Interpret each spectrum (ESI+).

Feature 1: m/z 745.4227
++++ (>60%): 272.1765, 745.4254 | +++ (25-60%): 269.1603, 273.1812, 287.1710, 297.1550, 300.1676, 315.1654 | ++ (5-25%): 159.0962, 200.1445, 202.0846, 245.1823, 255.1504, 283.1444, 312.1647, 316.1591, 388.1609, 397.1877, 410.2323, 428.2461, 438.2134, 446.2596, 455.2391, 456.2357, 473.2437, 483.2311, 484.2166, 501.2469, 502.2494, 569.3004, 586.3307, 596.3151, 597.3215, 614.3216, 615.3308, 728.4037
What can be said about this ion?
Ion C36H57N8O9+, likely [M+H]+ of C36H56N8O9; structure open. Estimated probability 0.95. It comes off at 4.3 min.
Assigned peaks: m/z 245.1823 C8H21N8O+ | m/z 283.1444 C17H19N2O2+ | m/z 446.2596 C19H36N5O7+ | m/z 473.2437 C18H33N8O7+ | m/z 596.3151 C30H42N7O6+ (loss of C6H15NO3) | m/z 597.3215 C27H45N6O9+ (loss of C9H12N2) | m/z 615.3308 C34H43N6O5+ (loss of C2H14N2O4) | m/z 745.4254 precursor

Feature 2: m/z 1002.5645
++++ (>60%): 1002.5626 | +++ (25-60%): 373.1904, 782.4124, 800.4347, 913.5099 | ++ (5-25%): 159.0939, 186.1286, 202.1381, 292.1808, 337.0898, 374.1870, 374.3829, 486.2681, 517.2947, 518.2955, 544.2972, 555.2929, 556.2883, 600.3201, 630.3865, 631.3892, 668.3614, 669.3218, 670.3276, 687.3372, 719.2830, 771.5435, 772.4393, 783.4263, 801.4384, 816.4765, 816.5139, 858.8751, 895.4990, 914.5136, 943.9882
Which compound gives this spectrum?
No annotation. It comes off at 4.3 min.

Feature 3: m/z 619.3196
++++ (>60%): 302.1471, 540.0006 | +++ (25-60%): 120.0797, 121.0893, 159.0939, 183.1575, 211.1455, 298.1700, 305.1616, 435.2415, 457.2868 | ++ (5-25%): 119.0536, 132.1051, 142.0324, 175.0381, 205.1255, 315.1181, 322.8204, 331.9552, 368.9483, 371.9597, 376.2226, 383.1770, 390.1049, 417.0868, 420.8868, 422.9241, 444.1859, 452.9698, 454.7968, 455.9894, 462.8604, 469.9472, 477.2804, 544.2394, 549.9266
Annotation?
Not annotated. It comes off at 4.5 min.

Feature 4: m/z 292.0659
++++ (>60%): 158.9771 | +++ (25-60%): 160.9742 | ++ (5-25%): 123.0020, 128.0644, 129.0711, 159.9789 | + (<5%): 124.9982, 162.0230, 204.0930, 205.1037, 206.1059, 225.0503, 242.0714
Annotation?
No confident match or formula. It comes off at 5.0 min.

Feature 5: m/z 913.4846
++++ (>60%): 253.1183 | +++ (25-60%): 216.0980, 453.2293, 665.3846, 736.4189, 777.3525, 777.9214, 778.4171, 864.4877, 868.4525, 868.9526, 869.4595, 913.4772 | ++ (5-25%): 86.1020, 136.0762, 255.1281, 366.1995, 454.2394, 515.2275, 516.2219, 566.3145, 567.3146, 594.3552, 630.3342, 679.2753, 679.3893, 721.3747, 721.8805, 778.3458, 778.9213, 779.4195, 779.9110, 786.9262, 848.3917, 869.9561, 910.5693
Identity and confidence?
Unknown. It comes off at 5.4 min.

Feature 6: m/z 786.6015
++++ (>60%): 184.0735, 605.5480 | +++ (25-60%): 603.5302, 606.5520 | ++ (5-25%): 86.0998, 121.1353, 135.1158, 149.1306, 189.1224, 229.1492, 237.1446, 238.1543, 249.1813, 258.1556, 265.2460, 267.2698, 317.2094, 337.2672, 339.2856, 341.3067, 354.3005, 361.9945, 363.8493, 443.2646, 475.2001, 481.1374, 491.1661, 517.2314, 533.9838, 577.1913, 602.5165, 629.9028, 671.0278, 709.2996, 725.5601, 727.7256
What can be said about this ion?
PC 36:2, C44H84NO8P, [M+H]+; phosphatidylcholine by its class-specific fragments. It comes off at 5.7 min.
Assigned peaks: m/z 135.1158 C10H15+ | m/z 238.1543 C10H25NO3P+ | m/z 317.2094 C20H29O3+ | m/z 341.3067 C24H39N+• | m/z 354.3005 C21H40NO3+ | m/z 603.5302 C39H71O4+ (loss of C5H14NO4P) | m/z 605.5480 C39H73O4+ (loss of C5H12NO4P)

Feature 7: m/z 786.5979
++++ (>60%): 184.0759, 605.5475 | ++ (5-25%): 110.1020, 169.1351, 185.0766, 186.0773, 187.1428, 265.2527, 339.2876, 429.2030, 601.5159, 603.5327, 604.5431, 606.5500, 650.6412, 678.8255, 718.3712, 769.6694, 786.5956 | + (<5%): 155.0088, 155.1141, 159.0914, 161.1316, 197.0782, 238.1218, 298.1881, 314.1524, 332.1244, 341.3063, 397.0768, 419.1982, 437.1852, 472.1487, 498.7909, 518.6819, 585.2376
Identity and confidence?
Ion formula C44H85NO8P+; adduct and structure open. Likely class: Glycerophospholipids. Estimated probability 0.98. It comes off at 5.7 min.
Assigned peaks: m/z 155.0088 C3H8O5P+ | m/z 161.1316 C12H17+ | m/z 238.1218 C16H16NO+ | m/z 265.2527 C18H33O+ | m/z 339.2876 C21H39O3+ | m/z 601.5159 C39H69O4+ (loss of C5H16NO4P) | m/z 603.5327 C39H71O4+ (loss of C5H14NO4P) | m/z 605.5475 C39H73O4+ (loss of C5H12NO4P) | m/z 650.6412 C42H84NO3+ (loss of C2HO5P) | m/z 786.5956 precursor

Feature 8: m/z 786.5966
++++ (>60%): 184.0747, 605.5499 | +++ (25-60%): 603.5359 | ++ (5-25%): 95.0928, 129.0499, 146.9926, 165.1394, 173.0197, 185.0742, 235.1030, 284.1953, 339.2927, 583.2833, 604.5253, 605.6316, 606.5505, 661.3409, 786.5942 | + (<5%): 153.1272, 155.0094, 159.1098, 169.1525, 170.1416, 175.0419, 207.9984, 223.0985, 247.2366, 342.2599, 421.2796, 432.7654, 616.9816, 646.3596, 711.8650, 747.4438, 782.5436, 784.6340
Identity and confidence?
Level 3: PC 36:2 | C44H84NO8P | [M+H]+. It comes off at 5.8 min.
Assigned peaks: m/z 153.1272 C10H17O+ | m/z 155.0094 C3H8O5P+ | m/z 173.0197 C3H10O6P+ | m/z 605.5499 C39H73O4+ (loss of C5H12NO4P) | m/z 786.5942 precursor

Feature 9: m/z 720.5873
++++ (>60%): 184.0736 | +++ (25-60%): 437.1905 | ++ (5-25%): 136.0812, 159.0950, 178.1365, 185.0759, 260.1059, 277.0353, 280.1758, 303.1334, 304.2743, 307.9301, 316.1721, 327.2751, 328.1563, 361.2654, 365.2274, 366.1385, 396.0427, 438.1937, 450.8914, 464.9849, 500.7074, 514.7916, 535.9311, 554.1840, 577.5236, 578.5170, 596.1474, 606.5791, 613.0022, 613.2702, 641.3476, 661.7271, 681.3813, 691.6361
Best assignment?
[M+H]+ of PC O-32:0, C40H82NO7P (rule-based lipid annotation). It comes off at 5.9 min.
Assigned peaks: m/z 303.1334 C14H24O5P+ | m/z 606.5791 C39H76NO3+ (loss of CH7O4P)

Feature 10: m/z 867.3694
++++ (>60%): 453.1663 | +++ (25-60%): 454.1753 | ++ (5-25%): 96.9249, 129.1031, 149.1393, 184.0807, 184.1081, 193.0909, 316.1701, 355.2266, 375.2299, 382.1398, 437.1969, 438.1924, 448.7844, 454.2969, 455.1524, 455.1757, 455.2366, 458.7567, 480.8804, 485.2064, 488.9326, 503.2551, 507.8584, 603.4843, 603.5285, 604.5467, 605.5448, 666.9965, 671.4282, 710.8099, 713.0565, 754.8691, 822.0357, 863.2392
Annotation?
No annotation. It comes off at 6.0 min.

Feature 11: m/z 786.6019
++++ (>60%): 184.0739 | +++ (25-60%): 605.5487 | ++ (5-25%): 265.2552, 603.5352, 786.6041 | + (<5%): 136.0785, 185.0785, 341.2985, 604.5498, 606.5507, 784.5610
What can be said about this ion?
[M+H]+ of PC 36:2, C44H84NO8P (rule-based lipid annotation). It comes off at 6.3 min.
Assigned peaks: m/z 603.5352 C39H71O4+ (loss of C5H14NO4P) | m/z 605.5487 C39H73O4+ (loss of C5H12NO4P) | m/z 786.6041 precursor

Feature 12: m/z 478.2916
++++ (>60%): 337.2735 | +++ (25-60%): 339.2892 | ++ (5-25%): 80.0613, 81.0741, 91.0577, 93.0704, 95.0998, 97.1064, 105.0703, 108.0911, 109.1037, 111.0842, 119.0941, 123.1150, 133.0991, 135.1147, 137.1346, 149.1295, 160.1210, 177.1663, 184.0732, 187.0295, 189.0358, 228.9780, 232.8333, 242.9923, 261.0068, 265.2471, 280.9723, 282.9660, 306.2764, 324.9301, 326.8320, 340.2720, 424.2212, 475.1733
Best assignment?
Ion formula C23H45NO7P+; adduct and structure open. Likely class: Glycerophospholipids. Estimated probability 0.98. It comes off at 6.3 min.
Assigned peaks: m/z 93.0704 C7H9+ | m/z 105.0703 C8H9+ | m/z 306.2764 C20H36NO+ (loss of C3H9O6P) | m/z 337.2735 C21H37O3+ (loss of C2H8NO4P) | m/z 339.2892 C21H39O3+ (loss of C2H6NO4P)

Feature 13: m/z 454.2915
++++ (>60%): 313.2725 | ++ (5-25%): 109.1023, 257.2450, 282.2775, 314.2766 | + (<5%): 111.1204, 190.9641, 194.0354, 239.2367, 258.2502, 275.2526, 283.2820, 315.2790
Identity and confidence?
Level 3: LPE 16:0 | C21H44NO7P | [M+H]+. It comes off at 6.6 min.
Assigned peaks: m/z 257.2450 C16H33O2+ (loss of C5H12NO5P) | m/z 282.2775 C18H36NO+ (loss of C3H9O6P) | m/z 313.2725 C19H37O3+ (loss of C2H8NO4P)

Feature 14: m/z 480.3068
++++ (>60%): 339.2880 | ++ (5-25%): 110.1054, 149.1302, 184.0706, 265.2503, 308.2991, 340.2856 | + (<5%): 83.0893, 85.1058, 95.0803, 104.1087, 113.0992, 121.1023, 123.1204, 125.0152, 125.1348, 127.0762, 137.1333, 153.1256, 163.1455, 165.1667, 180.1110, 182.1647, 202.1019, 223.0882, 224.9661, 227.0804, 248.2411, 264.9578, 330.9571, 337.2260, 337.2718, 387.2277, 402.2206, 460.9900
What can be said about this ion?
Ion formula C23H47NO7P+; adduct and structure open. Likely class: Glycerophospholipids. Estimated probability 0.99. It comes off at 6.6 min.
Assigned peaks: m/z 265.2503 C18H33O+ | m/z 339.2880 C21H39O3+ (loss of C2H8NO4P) | m/z 340.2856 C20H38NO3+ (loss of C3H9O4P)

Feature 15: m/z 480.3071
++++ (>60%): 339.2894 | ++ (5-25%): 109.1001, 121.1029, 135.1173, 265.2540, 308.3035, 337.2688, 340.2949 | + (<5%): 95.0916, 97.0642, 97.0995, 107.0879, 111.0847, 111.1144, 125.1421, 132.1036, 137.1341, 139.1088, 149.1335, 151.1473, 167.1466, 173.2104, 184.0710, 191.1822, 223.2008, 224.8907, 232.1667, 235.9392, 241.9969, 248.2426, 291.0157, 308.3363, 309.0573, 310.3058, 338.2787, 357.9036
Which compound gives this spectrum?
LPE 18:1, C23H46NO7P, [M+H]+; lysophosphatidylethanolamine by its class-specific fragments. It comes off at 6.6 min.
Assigned peaks: m/z 109.1001 C8H13+ | m/z 135.1173 C10H15+ | m/z 151.1473 C11H19+ | m/z 339.2894 C21H39O3+ (loss of C2H8NO4P)

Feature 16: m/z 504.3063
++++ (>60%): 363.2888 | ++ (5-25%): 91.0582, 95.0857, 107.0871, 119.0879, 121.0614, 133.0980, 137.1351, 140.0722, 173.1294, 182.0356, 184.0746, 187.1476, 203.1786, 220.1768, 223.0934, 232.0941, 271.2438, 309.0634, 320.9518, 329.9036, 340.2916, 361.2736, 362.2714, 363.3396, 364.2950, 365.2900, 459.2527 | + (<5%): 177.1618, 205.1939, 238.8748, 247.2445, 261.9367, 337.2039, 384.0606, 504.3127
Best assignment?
Ion formula C25H47NO7P+; adduct and structure open. Likely class: Glycerophospholipids. Estimated probability 0.99. It comes off at 6.6 min.
Assigned peaks: m/z 95.0857 C7H11+ | m/z 187.1476 C14H19+ | m/z 203.1786 C15H23+ | m/z 205.1939 C15H25+ | m/z 232.0941 C6H19NO6P+ | m/z 361.2736 C23H37O3+ (loss of C2H10NO4P) | m/z 363.2888 C23H39O3+ (loss of C2H8NO4P) | m/z 459.2527 C23H40O7P+ (loss of C2H7N) | m/z 504.3127 precursor

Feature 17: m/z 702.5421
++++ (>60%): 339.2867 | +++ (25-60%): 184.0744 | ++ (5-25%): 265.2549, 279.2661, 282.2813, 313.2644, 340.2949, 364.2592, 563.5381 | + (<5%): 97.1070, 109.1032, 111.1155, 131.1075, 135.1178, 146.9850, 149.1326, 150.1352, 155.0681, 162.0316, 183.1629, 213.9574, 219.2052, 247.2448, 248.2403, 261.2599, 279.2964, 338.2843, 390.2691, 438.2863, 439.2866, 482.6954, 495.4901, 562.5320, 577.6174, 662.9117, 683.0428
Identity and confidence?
Ion formula C39H77NO7P+; adduct and structure open. Estimated probability 1.00. It comes off at 6.7 min.
Assigned peaks: m/z 149.1326 C11H17+ | m/z 279.2661 C19H35O+ | m/z 339.2867 C21H39O3+ | m/z 364.2592 C18H39NO4P+ | m/z 563.5381 C37H71O3+ (loss of C2H6NO4P)

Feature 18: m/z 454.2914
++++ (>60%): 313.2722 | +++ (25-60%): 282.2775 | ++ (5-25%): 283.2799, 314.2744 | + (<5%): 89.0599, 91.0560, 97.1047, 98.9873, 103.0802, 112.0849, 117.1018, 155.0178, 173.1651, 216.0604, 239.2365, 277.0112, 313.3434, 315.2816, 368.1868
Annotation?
LPE 16:0, C21H44NO7P, [M+H]+; lysophosphatidylethanolamine by its class-specific fragments. It comes off at 6.7 min.
Assigned peaks: m/z 282.2775 C18H36NO+ (loss of C3H9O6P) | m/z 313.2722 C19H37O3+ (loss of C2H8NO4P)

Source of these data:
Organism or sample type: Homo sapiens
Acquired on: maXis
Extract: ethyl acetate and methanol
Material: sputum
Clinical group: cystic fibrosis
Method: Bruker maXis Impact II, C18 reversed-phase LC-MS/MS
Project: Longitudinal CF Sputum Samples
